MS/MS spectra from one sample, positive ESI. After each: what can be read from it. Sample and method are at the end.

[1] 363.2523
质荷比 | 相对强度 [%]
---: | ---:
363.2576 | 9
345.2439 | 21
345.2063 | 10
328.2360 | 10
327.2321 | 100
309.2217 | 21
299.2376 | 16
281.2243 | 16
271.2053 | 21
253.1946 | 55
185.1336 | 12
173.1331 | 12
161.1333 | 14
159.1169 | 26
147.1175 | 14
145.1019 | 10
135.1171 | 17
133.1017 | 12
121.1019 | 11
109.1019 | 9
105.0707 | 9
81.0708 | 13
Level 3: related to the [M+H-H2O]+ ion of aphidicolin, CC1(CO)C(O)CCC2(C)C1CCC1CC3CC12CCC3(O)CO, with +C2H2O (+42.0106 Da). 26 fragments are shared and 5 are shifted. Ion formula C22H35O4+. Treat the relationship as a lead only. RT 241 s.
Fragment ions: m/z 81.0708 C6H9+; m/z 105.0707 C8H9+; m/z 109.1019 C8H13+; m/z 121.1019 C9H13+; m/z 133.1017 C10H13+; m/z 135.1171 C10H15+; m/z 145.1019 C11H13+; m/z 147.1175 C11H15+; m/z 159.1169 C12H15+; m/z 161.1333 C12H17+; m/z 173.1331 C13H17+; m/z 185.1336 C14H17+; m/z 299.2376 C21H31O+ loss of CH2O2 + H2O; m/z 309.2217 C22H29O+ loss of 3 H2O; m/z 327.2321 C22H31O2+ loss of 2 H2O; m/z 345.2439 C22H33O3+ loss of H2O; m/z 363.2576 C22H35O4+ precursor

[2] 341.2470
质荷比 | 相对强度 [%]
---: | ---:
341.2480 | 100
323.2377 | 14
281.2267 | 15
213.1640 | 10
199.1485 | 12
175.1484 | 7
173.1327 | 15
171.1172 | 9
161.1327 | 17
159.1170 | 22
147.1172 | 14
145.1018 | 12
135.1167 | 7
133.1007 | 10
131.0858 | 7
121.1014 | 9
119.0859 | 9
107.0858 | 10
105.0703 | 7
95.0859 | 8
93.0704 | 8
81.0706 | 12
The ion is C23H33O2+. Likely class: Steroids and steroid derivatives. RT 247 s.
Fragment ions: m/z 81.0706 C6H9+; m/z 93.0704 C7H9+; m/z 95.0859 C7H11+; m/z 105.0703 C8H9+; m/z 107.0858 C8H11+; m/z 119.0859 C9H11+; m/z 121.1014 C9H13+; m/z 131.0858 C10H11+; m/z 133.1007 C10H13+; m/z 135.1167 C10H15+; m/z 145.1018 C11H13+; m/z 147.1172 C11H15+; m/z 159.1170 C12H15+; m/z 161.1327 C12H17+; m/z 171.1172 C13H15+; m/z 173.1327 C13H17+; m/z 175.1484 C13H19+; m/z 199.1485 C15H19+; m/z 213.1640 C16H21+; m/z 281.2267 C21H29+ loss of C2H4O2; m/z 323.2377 C23H31O+ loss of H2O; m/z 341.2480 C23H33O2+ precursor

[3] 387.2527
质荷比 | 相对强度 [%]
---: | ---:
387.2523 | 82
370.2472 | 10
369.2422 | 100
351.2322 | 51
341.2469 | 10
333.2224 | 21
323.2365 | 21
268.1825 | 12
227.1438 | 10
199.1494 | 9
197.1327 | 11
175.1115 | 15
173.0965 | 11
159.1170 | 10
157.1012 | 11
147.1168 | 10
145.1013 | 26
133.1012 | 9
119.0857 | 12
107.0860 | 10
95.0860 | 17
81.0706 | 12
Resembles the [M+H]+ spectrum of 3a-7,12-diketo-cholanic-acid (CC(CCC(=O)O)C1CCC2C3C(=O)CC4CC(O)CCC4(C)C3CC(=O)C12C, m/z 405.2636); the precursor differs by -H2O. 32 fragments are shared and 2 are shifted. That gives C24H35O4+. The link is tentative. RT 252 s.
Fragment ions: m/z 95.0860 C7H11+; m/z 107.0860 C8H11+; m/z 119.0857 C9H11+; m/z 133.1012 C10H13+; m/z 145.1013 C11H13+; m/z 147.1168 C11H15+; m/z 157.1012 C12H13+; m/z 159.1170 C12H15+; m/z 197.1327 C15H17+; m/z 199.1494 C15H19+; m/z 227.1438 C16H19O+; m/z 323.2365 C23H31O+ loss of CH2O2 + H2O; m/z 333.2224 C24H29O+ loss of 3 H2O; m/z 341.2469 C23H33O2+ loss of CH2O2; m/z 351.2322 C24H31O2+ loss of 2 H2O; m/z 369.2422 C24H33O3+ loss of H2O; m/z 387.2523 C24H35O4+ precursor

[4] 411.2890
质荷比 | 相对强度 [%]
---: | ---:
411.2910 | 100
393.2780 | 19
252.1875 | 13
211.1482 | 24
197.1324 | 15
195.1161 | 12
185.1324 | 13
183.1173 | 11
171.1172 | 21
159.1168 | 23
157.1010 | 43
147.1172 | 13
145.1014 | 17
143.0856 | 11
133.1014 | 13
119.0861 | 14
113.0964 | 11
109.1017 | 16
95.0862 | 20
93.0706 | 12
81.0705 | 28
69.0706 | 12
The ion is C27H39O3+. Likely class: Steroids and steroid derivatives. RT 241 s.
Fragment ions: m/z 69.0706 C5H9+; m/z 81.0705 C6H9+; m/z 93.0706 C7H9+; m/z 95.0862 C7H11+; m/z 109.1017 C8H13+; m/z 113.0964 C7H13O+; m/z 119.0861 C9H11+; m/z 133.1014 C10H13+; m/z 143.0856 C11H11+; m/z 145.1014 C11H13+; m/z 147.1172 C11H15+; m/z 157.1010 C12H13+; m/z 159.1168 C12H15+; m/z 171.1172 C13H15+; m/z 183.1173 C14H15+; m/z 185.1324 C14H17+; m/z 195.1161 C15H15+; m/z 197.1324 C15H17+; m/z 211.1482 C16H19+; m/z 252.1875 C19H24+•; m/z 393.2780 C27H37O2+ loss of H2O; m/z 411.2910 C27H39O3+ precursor

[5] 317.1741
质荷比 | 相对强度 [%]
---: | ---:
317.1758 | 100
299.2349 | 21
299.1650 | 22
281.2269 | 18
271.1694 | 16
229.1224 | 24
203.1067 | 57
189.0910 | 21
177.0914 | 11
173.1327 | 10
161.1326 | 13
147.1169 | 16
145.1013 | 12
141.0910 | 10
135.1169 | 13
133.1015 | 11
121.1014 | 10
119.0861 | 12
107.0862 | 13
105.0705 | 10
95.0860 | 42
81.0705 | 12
The ion is C19H25O4+. RT 245 s.
Fragment ions: m/z 81.0705 C6H9+; m/z 95.0860 C7H11+; m/z 105.0705 C8H9+; m/z 107.0862 C8H11+; m/z 119.0861 C9H11+; m/z 121.1014 C9H13+; m/z 133.1015 C10H13+; m/z 135.1169 C10H15+; m/z 141.0910 C8H13O2+; m/z 145.1013 C11H13+; m/z 147.1169 C11H15+; m/z 161.1326 C12H17+; m/z 173.1327 C13H17+; m/z 177.0914 C11H13O2+; m/z 189.0910 C12H13O2+; m/z 203.1067 C13H15O2+; m/z 229.1224 C15H17O2+ loss of C4H8O2; m/z 271.1694 C18H23O2+ loss of CH2O2; m/z 299.1650 C19H23O3+ loss of H2O; m/z 317.1758 C19H25O4+ precursor

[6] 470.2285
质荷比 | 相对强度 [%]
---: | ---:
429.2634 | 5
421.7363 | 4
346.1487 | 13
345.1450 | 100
No annotation. RT 240 s.

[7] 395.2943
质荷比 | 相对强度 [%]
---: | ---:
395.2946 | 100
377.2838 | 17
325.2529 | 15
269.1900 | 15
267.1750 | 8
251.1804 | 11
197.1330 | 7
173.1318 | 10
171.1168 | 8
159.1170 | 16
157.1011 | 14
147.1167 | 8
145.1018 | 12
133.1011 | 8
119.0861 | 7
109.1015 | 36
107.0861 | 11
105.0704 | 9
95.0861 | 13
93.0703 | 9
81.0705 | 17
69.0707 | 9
The ion is C27H39O2+. Likely class: Steroids and steroid derivatives. RT 238 s.
Fragment ions: m/z 69.0707 C5H9+; m/z 81.0705 C6H9+; m/z 93.0703 C7H9+; m/z 95.0861 C7H11+; m/z 105.0704 C8H9+; m/z 107.0861 C8H11+; m/z 109.1015 C8H13+; m/z 119.0861 C9H11+; m/z 133.1011 C10H13+; m/z 145.1018 C11H13+; m/z 147.1167 C11H15+; m/z 157.1011 C12H13+; m/z 159.1170 C12H15+; m/z 171.1168 C13H15+; m/z 173.1318 C13H17+; m/z 197.1330 C15H17+; m/z 251.1804 C19H23+; m/z 267.1750 C19H23O+; m/z 269.1900 C19H25O+; m/z 325.2529 C23H33O+ loss of C4H6O; m/z 377.2838 C27H37O+ loss of H2O; m/z 395.2946 C27H39O2+ precursor

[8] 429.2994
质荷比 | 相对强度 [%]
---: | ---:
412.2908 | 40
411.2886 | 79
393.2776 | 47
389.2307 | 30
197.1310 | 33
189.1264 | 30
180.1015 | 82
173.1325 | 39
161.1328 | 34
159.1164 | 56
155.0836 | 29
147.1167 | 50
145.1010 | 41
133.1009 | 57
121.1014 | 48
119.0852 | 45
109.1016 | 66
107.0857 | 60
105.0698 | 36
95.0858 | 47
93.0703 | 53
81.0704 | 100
The ion is C27H41O4+. RT 239 s.
Fragment ions: m/z 81.0704 C6H9+; m/z 93.0703 C7H9+; m/z 95.0858 C7H11+; m/z 105.0698 C8H9+; m/z 107.0857 C8H11+; m/z 109.1016 C8H13+; m/z 119.0852 C9H11+; m/z 121.1014 C9H13+; m/z 133.1009 C10H13+; m/z 145.1010 C11H13+; m/z 147.1167 C11H15+; m/z 159.1164 C12H15+; m/z 161.1328 C12H17+; m/z 173.1325 C13H17+; m/z 411.2886 C27H39O3+ loss of H2O

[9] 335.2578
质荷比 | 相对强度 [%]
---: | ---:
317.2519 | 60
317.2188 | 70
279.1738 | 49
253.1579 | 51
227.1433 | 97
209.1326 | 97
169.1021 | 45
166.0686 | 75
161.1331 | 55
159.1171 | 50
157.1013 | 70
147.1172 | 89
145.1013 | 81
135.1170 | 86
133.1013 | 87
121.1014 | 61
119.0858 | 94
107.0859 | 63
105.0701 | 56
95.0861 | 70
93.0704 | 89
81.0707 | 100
The ion is C21H35O3+. RT 249 s.
Structure candidates for C21H34O3 [M+H]+, most likely first: CC(=O)C1CCC2C3CC(O)C4CC(O)CCC4(C)C3CCC12C (15%); 17a,20a-dihydroxy-5a-pregnan-3-one, CC(O)C1(O)CCC2C3CCC4CC(=O)CCC4(C)C3CCC21C (9%); 3alpha,12alpha-Dihydroxy-5beta-pregnan-20-one, CC(=O)C1CCC2C3CCC4CC(O)CCC4(C)C3CC(O)C12C (7%); 11-Keto-pregnanediol, CC(O)C1CCC2C3CCC4CC(O)CCC4(C)C3C(=O)CC12C (4%); other (65%)
Fragment ions: m/z 81.0707 C6H9+; m/z 93.0704 C7H9+; m/z 95.0861 C7H11+; m/z 105.0701 C8H9+; m/z 107.0859 C8H11+; m/z 119.0858 C9H11+; m/z 121.1014 C9H13+; m/z 133.1013 C10H13+; m/z 135.1170 C10H15+; m/z 145.1013 C11H13+; m/z 147.1172 C11H15+; m/z 157.1013 C12H13+; m/z 159.1171 C12H15+; m/z 161.1331 C12H17+; m/z 169.1021 C13H13+

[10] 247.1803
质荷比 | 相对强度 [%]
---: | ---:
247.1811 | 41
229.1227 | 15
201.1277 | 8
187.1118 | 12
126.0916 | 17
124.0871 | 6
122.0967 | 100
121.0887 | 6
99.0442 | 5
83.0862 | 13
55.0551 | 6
The ion is C15H23N2O+. RT 247 s.
Fragment ions: m/z 55.0551 C4H7+; m/z 83.0862 C6H11+; m/z 122.0967 C8H12N+; m/z 126.0916 C7H12NO+; m/z 187.1118 C13H15O+ loss of C2H8N2; m/z 201.1277 C14H17O+ loss of CH6N2; m/z 247.1811 C15H23N2O+ precursor

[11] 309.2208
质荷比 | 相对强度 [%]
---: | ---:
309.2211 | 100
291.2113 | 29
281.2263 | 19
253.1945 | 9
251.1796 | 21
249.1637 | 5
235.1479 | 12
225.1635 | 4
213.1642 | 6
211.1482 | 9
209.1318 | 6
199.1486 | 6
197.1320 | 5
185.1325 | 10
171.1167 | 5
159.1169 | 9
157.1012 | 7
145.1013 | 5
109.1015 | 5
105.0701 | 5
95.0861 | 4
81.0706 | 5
The ion is C22H29O+. RT 242 s.
Fragment ions: m/z 81.0706 C6H9+; m/z 95.0861 C7H11+; m/z 105.0701 C8H9+; m/z 109.1015 C8H13+; m/z 145.1013 C11H13+; m/z 157.1012 C12H13+; m/z 159.1169 C12H15+; m/z 171.1167 C13H15+; m/z 185.1325 C14H17+; m/z 197.1320 C15H17+; m/z 199.1486 C15H19+; m/z 209.1318 C16H17+; m/z 211.1482 C16H19+ loss of C6H10O; m/z 213.1642 C16H21+ loss of C6H8O; m/z 225.1635 C17H21+ loss of C5H8O; m/z 235.1479 C18H19+ loss of C4H10O; m/z 249.1637 C19H21+ loss of C3H8O; m/z 251.1796 C19H23+ loss of C3H6O; m/z 253.1945 C19H25+ loss of C3H4O; m/z 281.2263 C21H29+ loss of CO; m/z 291.2113 C22H27+ loss of H2O; m/z 309.2211 C22H29O+ precursor

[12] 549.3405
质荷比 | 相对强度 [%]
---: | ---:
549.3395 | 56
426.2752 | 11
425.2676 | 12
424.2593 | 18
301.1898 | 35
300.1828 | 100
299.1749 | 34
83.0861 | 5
No confident match or formula. RT 257 s.

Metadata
Organism or sample type: Rattus norvegicus
Instrument: Q Exactive
Treatment: prebiotic diet (GOS and polydextrose)
Extract: methanol-water methanol-water (1:1)
Sleep: sleep deprivation
Material: feces
Method: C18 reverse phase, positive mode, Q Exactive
Time: time point 3
Latitude and longitude as deposited: 42.06 N, 87.67 W
Strain: Sprague Dawley
Title: ONR Primary - Stool and Plasma
